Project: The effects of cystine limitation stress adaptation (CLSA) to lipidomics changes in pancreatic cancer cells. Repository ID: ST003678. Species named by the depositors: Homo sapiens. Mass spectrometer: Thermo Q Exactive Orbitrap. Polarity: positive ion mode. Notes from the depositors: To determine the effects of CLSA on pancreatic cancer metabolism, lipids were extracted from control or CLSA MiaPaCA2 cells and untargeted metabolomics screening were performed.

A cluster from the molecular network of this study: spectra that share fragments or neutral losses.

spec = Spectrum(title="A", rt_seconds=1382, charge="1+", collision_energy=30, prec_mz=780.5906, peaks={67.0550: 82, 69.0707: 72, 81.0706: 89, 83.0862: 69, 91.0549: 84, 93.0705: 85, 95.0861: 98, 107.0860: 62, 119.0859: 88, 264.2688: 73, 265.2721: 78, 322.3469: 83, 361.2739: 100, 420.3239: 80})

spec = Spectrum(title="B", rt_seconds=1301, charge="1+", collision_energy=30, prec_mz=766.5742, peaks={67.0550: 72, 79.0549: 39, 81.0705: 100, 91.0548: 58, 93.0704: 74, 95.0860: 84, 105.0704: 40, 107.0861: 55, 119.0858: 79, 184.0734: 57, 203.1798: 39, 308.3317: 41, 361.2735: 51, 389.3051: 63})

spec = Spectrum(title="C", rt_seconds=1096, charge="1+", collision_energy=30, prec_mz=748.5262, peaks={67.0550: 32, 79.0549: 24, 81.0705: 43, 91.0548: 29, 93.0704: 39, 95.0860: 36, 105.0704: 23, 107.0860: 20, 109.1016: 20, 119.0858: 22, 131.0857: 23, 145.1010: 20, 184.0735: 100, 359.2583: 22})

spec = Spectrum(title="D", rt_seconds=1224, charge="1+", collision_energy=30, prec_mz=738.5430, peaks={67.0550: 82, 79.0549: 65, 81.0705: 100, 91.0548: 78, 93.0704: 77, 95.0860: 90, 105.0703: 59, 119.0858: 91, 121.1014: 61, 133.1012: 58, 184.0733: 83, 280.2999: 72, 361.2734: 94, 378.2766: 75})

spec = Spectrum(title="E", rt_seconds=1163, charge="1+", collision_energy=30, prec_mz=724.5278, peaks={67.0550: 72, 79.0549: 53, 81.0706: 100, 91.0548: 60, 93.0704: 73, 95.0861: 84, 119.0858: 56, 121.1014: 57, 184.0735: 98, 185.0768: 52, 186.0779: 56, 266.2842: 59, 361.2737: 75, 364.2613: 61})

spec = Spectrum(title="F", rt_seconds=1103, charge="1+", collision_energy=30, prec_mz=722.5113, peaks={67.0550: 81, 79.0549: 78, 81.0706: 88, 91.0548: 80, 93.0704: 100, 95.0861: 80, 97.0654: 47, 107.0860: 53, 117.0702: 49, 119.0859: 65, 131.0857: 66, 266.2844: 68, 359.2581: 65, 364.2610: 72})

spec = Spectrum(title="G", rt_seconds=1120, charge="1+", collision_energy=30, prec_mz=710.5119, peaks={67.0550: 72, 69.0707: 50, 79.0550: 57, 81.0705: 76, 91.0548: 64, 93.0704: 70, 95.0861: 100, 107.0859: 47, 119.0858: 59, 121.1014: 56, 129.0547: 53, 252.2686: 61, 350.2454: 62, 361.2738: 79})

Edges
E to B: +42.0463, +C3H6
E to D: +14.0151, +CH2
G to E: +14.0159, +CH2
E to A: +56.0628, +C4H8
F to E: +2.0165, +H2
F to C: +26.0149, +C2H2

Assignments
B: Level 3: PC O-36:5 | C44H80NO7P | [M+H]+.
E: The ion is C41H75NO7P+.
D: [M+H]+ of PC O-34:5, C42H76NO7P (rule-based lipid annotation). Sum composition; the individual chains are not resolved.
G: The ion is C40H73NO7P+.
A: The ion is C45H83NO7P+. Class: Glycerophospholipids.
F: The ion is C41H73NO7P+.
C: The ion is C43H75NO7P+.
